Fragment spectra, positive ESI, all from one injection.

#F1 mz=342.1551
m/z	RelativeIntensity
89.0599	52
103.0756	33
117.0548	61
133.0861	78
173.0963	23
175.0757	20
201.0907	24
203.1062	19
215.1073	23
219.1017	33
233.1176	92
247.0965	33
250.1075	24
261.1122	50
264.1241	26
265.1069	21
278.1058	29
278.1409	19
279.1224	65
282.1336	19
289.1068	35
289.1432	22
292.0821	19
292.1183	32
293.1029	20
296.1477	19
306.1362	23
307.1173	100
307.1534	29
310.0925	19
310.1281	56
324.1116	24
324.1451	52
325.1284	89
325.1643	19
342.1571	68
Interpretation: The ion is C16H24NO7+. Eluted at 4.6 min.
Annotated peaks: 342.1571 = C16H24NO7+ precursor; 325.1284 = C16H21O7+ (NH3 lost); 324.1451 = C16H22NO6+ (H2O lost); 310.1281 = C15H20NO6+ (CH4O lost); 307.1173 = C16H19O6+ (H2O + NH3 lost); 293.1029 = C15H17O6+ (CH7NO lost); 292.1183 = C15H18NO5+ (CH6O2 lost); 289.1068 = C16H17O5+ (2 H2O + NH3 lost); 282.1336 = C14H20NO5+ (C2H4O2 lost); 279.1224 = C15H19O5+ (CH5NO2 lost); 265.1069 = C14H17O5+ (C2H7NO2 lost); 264.1241 = C14H18NO4+ (C2H6O3 lost); 261.1122 = C15H17O4+ (CH7NO3 lost); 250.1075 = C13H16NO4+ (C3H8O3 lost); 247.0965 = C14H15O4+ (C2H9NO3 lost); 233.1176 = C14H17O3+; 219.1017 = C13H15O3+; 215.1073 = C14H15O2+; 203.1062 = C13H15O2+; 201.0907 = C13H13O2+; 175.0757 = C11H11O2+; 173.0963 = C12H13O+; 133.0861 = C6H13O3+; 117.0548 = C5H9O3+; 103.0756 = C5H11O2+; 89.0599 = C4H9O2+

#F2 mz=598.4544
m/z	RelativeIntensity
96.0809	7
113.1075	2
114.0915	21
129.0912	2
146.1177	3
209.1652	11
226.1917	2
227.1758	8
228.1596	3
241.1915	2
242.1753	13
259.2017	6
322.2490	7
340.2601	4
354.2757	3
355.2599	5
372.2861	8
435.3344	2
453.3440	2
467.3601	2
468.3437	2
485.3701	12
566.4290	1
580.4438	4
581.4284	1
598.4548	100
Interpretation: C31H60N5O6+; most likely C31H59N5O6 as [M+H]+. No structure assigned. Eluted at 5.1 min.
Annotated peaks: 598.4548 = C31H60N5O6+ precursor; 581.4284 = C31H57N4O6+ (NH3 lost); 580.4438 = C31H58N5O5+ (H2O lost); 566.4290 = C30H56N5O5+ (CH4O lost); 485.3701 = C25H49N4O5+; 468.3437 = C25H46N3O5+; 467.3601 = C25H47N4O4+; 453.3440 = C24H45N4O4+; 435.3344 = C24H43N4O3+; 372.2861 = C19H38N3O4+; 355.2599 = C19H35N2O4+; 354.2757 = C19H36N3O3+; 340.2601 = C18H34N3O3+; 322.2490 = C18H32N3O2+; 259.2017 = C13H27N2O3+; 242.1753 = C13H24NO3+; 241.1915 = C13H25N2O2+; 228.1596 = C12H22NO3+; 227.1758 = C12H23N2O2+; 226.1917 = C12H24N3O+; 209.1652 = C12H21N2O+; 146.1177 = C7H16NO2+; 129.0912 = C7H13O2+; 114.0915 = C6H12NO+; 113.1075 = C6H13N2+; 96.0809 = C6H10N+
Structure candidates for C31H59N5O6 [M+H]+, most likely first: COC(=O)CCCCCNC(=O)CCCCCNC(=O)CCCCCNC(=O)CCCCCNC(=O)CCCCCN (in silico) (0.18); not listed (0.82)

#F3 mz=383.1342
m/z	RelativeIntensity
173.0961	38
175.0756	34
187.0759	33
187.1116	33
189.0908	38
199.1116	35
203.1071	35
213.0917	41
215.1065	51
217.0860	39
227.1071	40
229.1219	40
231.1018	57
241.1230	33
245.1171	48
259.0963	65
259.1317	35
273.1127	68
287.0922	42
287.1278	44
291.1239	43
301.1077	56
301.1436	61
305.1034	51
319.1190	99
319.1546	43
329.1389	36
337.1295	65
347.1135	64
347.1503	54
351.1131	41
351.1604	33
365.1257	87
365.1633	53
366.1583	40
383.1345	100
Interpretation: C18H23O9+; most likely C18H22O9 as [M+H]+. No structure assigned. Eluted at 4.5 min.
Annotated peaks: 383.1345 = C18H23O9+ precursor; 347.1135 = C18H19O7+ (2 H2O lost); 337.1295 = C17H21O7+ (CH2O2 lost); 319.1190 = C17H19O6+ (CH2O2 + H2O lost); 305.1034 = C16H17O6+ (C2H6O3 lost); 301.1077 = C17H17O5+ (CH6O4 lost); 291.1239 = C16H19O5+ (C2H4O4 lost); 287.1278 = C17H19O4+ (CH4O5 lost); 287.0922 = C16H15O5+ (C2H8O4 lost); 273.1127 = C16H17O4+; 259.0963 = C15H15O4+; 245.1171 = C15H17O3+; 241.1230 = C16H17O2+; 231.1018 = C14H15O3+; 229.1219 = C15H17O2+; 227.1071 = C15H15O2+; 217.0860 = C13H13O3+; 215.1065 = C14H15O2+; 213.0917 = C14H13O2+; 203.1071 = C13H15O2+; 199.1116 = C14H15O+; 189.0908 = C12H13O2+; 187.1116 = C13H15O+; 187.0759 = C12H11O2+; 175.0756 = C11H11O2+; 173.0961 = C12H13O+

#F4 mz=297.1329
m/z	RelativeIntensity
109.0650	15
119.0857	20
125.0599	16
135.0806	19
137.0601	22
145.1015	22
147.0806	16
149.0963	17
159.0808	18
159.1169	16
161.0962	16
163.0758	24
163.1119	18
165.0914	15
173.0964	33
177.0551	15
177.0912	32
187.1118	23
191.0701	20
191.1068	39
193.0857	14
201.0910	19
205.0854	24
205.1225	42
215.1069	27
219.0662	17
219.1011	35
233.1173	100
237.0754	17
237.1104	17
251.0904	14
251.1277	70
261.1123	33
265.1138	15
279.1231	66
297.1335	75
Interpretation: C15H21O6+; most likely C15H20O6 as [M+H]+. No structure assigned. Eluted at 4.7 min.
Annotated peaks: 297.1335 = C15H21O6+ precursor; 279.1231 = C15H19O5+ (H2O lost); 261.1123 = C15H17O4+ (2 H2O lost); 251.1277 = C14H19O4+ (CH2O2 lost); 237.0754 = C12H13O5+ (C3H8O lost); 233.1173 = C14H17O3+ (CH2O2 + H2O lost); 219.1011 = C13H15O3+ (C2H6O3 lost); 219.0662 = C12H11O4+ (C3H10O2 lost); 215.1069 = C14H15O2+ (CH6O4 lost); 205.1225 = C13H17O2+ (C2H4O4 lost); 205.0854 = C12H13O3+ (C3H8O3 lost); 201.0910 = C13H13O2+ (C2H8O4 lost); 193.0857 = C11H13O3+; 191.1068 = C12H15O2+; 191.0701 = C11H11O3+; 187.1118 = C13H15O+; 177.0912 = C11H13O2+; 177.0551 = C10H9O3+; 173.0964 = C12H13O+; 165.0914 = C10H13O2+; 163.1119 = C11H15O+; 163.0758 = C10H11O2+; 161.0962 = C11H13O+; 159.1169 = C12H15+; 159.0808 = C11H11O+; 149.0963 = C10H13O+; 147.0806 = C10H11O+; 145.1015 = C11H13+; 137.0601 = C8H9O2+; 135.0806 = C9H11O+; 125.0599 = C7H9O2+; 119.0857 = C9H11+; 109.0650 = C7H9O+

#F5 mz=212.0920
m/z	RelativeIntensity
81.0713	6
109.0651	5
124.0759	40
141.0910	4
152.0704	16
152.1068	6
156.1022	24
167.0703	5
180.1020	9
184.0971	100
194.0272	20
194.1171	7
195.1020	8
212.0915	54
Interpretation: The ion is C10H14NO4+. Eluted at 4.8 min.
Annotated peaks: 212.0915 = C10H14NO4+ precursor; 184.0971 = C9H14NO3+ (CO lost); 167.0703 = C9H11O3+ (CH3NO lost); 156.1022 = C8H14NO2+ (C2O2 lost); 152.0704 = C8H10NO2+ (C2H4O2 lost); 141.0910 = C8H13O2+ (C2HNO2 lost); 124.0759 = C7H10NO+ (C3H4O3 lost); 109.0651 = C7H9O+

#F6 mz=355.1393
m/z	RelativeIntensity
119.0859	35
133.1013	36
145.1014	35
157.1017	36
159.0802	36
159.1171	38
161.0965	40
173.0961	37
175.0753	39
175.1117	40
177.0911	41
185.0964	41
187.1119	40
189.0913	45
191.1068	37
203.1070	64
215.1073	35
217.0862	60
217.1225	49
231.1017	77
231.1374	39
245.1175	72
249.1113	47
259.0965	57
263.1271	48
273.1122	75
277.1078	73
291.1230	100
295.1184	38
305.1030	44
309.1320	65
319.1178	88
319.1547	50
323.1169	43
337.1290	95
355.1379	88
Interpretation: C17H23O8+; most likely C17H22O8 as [M+H]+. No structure assigned. Eluted at 4.9 min.
Annotated peaks: 355.1379 = C17H23O8+ precursor; 337.1290 = C17H21O7+ (H2O lost); 319.1178 = C17H19O6+ (2 H2O lost); 305.1030 = C16H17O6+ (CH6O2 lost); 295.1184 = C15H19O6+ (C2H4O2 lost); 291.1230 = C16H19O5+ (CH2O2 + H2O lost); 277.1078 = C15H17O5+ (C2H6O3 lost); 273.1122 = C16H17O4+ (CH6O4 lost); 259.0965 = C15H15O4+ (C2H8O4 lost); 245.1175 = C15H17O3+; 231.1374 = C15H19O2+; 231.1017 = C14H15O3+; 217.1225 = C14H17O2+; 217.0862 = C13H13O3+; 215.1073 = C14H15O2+; 203.1070 = C13H15O2+; 191.1068 = C12H15O2+; 189.0913 = C12H13O2+; 187.1119 = C13H15O+; 185.0964 = C13H13O+; 177.0911 = C11H13O2+; 175.1117 = C12H15O+; 175.0753 = C11H11O2+; 173.0961 = C12H13O+; 161.0965 = C11H13O+; 159.1171 = C12H15+; 159.0802 = C11H11O+; 157.1017 = C12H13+; 145.1014 = C11H13+; 133.1013 = C10H13+; 119.0859 = C9H11+

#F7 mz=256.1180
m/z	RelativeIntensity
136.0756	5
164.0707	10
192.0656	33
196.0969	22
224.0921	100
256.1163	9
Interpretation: C12H18NO5+; most likely C12H17NO5 as [M+H]+. No structure assigned. Eluted at 4.8 min.
Annotated peaks: 256.1163 = C12H18NO5+ precursor; 224.0921 = C11H14NO4+ (CH4O lost); 196.0969 = C10H14NO3+ (C2H4O2 lost); 192.0656 = C10H10NO3+ (C2H8O2 lost); 164.0707 = C9H10NO2+ (C3H8O3 lost); 136.0756 = C8H10NO+
Structure candidates for C12H17NO5 [M+H]+, most likely first: COC(=O)CCC1(C)C=C(CC(=O)OC)NC1=O (0.08); COC(=O)C=C1CNC(=O)C1(C)CCC(=O)OC (0.06); COC(=O)CCC1C(=O)NC2(C)OC(=O)CC12C (0.04); not listed (0.82)

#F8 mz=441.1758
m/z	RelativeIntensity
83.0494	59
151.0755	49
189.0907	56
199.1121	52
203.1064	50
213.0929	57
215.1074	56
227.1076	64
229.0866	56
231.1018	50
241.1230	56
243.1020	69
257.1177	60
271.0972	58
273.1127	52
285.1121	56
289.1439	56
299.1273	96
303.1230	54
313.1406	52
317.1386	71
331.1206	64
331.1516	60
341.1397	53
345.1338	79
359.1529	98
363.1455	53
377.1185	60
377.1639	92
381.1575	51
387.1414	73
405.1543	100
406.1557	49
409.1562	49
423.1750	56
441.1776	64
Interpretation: The ion is C21H29O10+. Eluted at 5.1 min.
Annotated peaks: 441.1776 = C21H29O10+ precursor; 405.1543 = C21H25O8+ (2 H2O lost); 363.1455 = C19H23O7+ (C2H6O3 lost); 345.1338 = C19H21O6+ (C2H8O4 lost); 341.1397 = C20H21O5+; 317.1386 = C18H21O5+; 303.1230 = C17H19O5+; 299.1273 = C18H19O4+; 289.1439 = C17H21O4+; 273.1127 = C16H17O4+; 257.1177 = C16H17O3+; 243.1020 = C15H15O3+; 241.1230 = C16H17O2+; 231.1018 = C14H15O3+; 229.0866 = C14H13O3+; 227.1076 = C15H15O2+; 215.1074 = C14H15O2+; 203.1064 = C13H15O2+; 199.1121 = C14H15O+; 189.0907 = C12H13O2+; 151.0755 = C9H11O2+; 83.0494 = C5H7O+

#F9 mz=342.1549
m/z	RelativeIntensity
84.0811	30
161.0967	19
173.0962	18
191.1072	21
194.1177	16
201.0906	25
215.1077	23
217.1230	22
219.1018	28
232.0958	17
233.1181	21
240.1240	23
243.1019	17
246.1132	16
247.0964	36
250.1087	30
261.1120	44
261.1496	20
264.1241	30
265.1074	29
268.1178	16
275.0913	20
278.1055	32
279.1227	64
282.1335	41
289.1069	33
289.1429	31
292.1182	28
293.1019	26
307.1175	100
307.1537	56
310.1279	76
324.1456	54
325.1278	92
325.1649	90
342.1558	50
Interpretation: The ion is C16H24NO7+. Eluted at 5.0 min.
Annotated peaks: 342.1558 = C16H24NO7+ precursor; 325.1278 = C16H21O7+ (NH3 lost); 324.1456 = C16H22NO6+ (H2O lost); 307.1175 = C16H19O6+ (H2O + NH3 lost); 293.1019 = C15H17O6+ (CH7NO lost); 292.1182 = C15H18NO5+ (CH6O2 lost); 289.1069 = C16H17O5+ (2 H2O + NH3 lost); 282.1335 = C14H20NO5+ (C2H4O2 lost); 279.1227 = C15H19O5+ (CH5NO2 lost); 275.0913 = C15H15O5+ (CH9NO2 lost); 268.1178 = C13H18NO5+ (C3H6O2 lost); 265.1074 = C14H17O5+ (C2H7NO2 lost); 264.1241 = C14H18NO4+ (C2H6O3 lost); 261.1120 = C15H17O4+ (CH7NO3 lost); 250.1087 = C13H16NO4+ (C3H8O3 lost); 247.0964 = C14H15O4+ (C2H9NO3 lost); 246.1132 = C14H16NO3+ (C2H8O4 lost); 243.1019 = C15H15O3+ (CH9NO4 lost); 240.1240 = C12H18NO4+; 233.1181 = C14H17O3+; 219.1018 = C13H15O3+; 217.1230 = C14H17O2+; 215.1077 = C14H15O2+; 201.0906 = C13H13O2+; 194.1177 = C11H16NO2+; 191.1072 = C12H15O2+; 173.0962 = C12H13O+; 161.0967 = C11H13O+

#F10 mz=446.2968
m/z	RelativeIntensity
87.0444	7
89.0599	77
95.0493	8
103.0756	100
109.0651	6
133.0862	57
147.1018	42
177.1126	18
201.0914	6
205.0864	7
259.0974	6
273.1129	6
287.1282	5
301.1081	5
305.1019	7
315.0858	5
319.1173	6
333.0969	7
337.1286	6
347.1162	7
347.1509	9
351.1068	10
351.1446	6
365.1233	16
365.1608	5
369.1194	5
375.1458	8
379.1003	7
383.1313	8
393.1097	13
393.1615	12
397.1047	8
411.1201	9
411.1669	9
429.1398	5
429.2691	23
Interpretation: C19H44NO10+; most likely C19H40O10 as [M+NH4]+. No structure assigned. Eluted at 4.5 min.
Annotated peaks: 429.2691 = C19H41O10+ (NH3 lost); 205.0864 = C12H13O3+; 201.0914 = C13H13O2+; 177.1126 = C8H17O4+; 147.1018 = C7H15O3+; 133.0862 = C6H13O3+; 109.0651 = C7H9O+; 103.0756 = C5H11O2+; 95.0493 = C6H7O+; 89.0599 = C4H9O2+; 87.0444 = C4H7O2+
Structure candidates for C19H40O10 [M+NH4]+, most likely first: nonaethylene glycol monomethyl ether, COCCOCCOCCOCCOCCOCCOCCOCCOCCO (0.25); not listed (0.75)

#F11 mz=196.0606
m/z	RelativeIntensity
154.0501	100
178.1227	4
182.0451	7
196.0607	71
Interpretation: The ion is C9H10NO4+. Eluted at 4.7 min.
Annotated peaks: 196.0607 = C9H10NO4+ precursor; 182.0451 = C8H8NO4+ (CH2 lost); 154.0501 = C7H8NO3+ (C2H2O lost)

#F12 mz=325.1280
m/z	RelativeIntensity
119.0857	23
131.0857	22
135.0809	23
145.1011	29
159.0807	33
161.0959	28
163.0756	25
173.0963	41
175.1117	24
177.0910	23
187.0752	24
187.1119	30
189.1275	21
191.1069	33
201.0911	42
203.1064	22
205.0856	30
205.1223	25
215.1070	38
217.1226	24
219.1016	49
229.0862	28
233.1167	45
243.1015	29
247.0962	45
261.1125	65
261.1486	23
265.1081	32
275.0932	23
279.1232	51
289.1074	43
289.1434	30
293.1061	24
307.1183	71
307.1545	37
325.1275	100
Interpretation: The ion is C16H21O7+. Eluted at 5.0 min.
Annotated peaks: 325.1275 = C16H21O7+ precursor; 307.1183 = C16H19O6+ (H2O lost); 289.1074 = C16H17O5+ (2 H2O lost); 279.1232 = C15H19O5+ (CH2O2 lost); 265.1081 = C14H17O5+ (C2H4O2 lost); 261.1125 = C15H17O4+ (CH2O2 + H2O lost); 247.0962 = C14H15O4+ (C2H6O3 lost); 243.1015 = C15H15O3+ (CH6O4 lost); 233.1167 = C14H17O3+ (C2H4O4 lost); 229.0862 = C14H13O3+ (C2H8O4 lost); 219.1016 = C13H15O3+; 217.1226 = C14H17O2+; 215.1070 = C14H15O2+; 205.1223 = C13H17O2+; 205.0856 = C12H13O3+; 203.1064 = C13H15O2+; 201.0911 = C13H13O2+; 191.1069 = C12H15O2+; 189.1275 = C13H17O+; 187.1119 = C13H15O+; 187.0752 = C12H11O2+; 177.0910 = C11H13O2+; 175.1117 = C12H15O+; 173.0963 = C12H13O+; 163.0756 = C10H11O2+; 161.0959 = C11H13O+; 159.0807 = C11H11O+; 145.1011 = C11H13+; 135.0809 = C9H11O+; 131.0857 = C10H11+; 119.0857 = C9H11+

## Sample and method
Source given for the study: environmental samples
Acquired on: Q-Exactive
Preparation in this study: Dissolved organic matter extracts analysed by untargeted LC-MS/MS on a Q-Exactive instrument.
Method: Q-Exactive LC-MS/MS
Material: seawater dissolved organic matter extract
Title: DOM Scripps Pier - 02162016
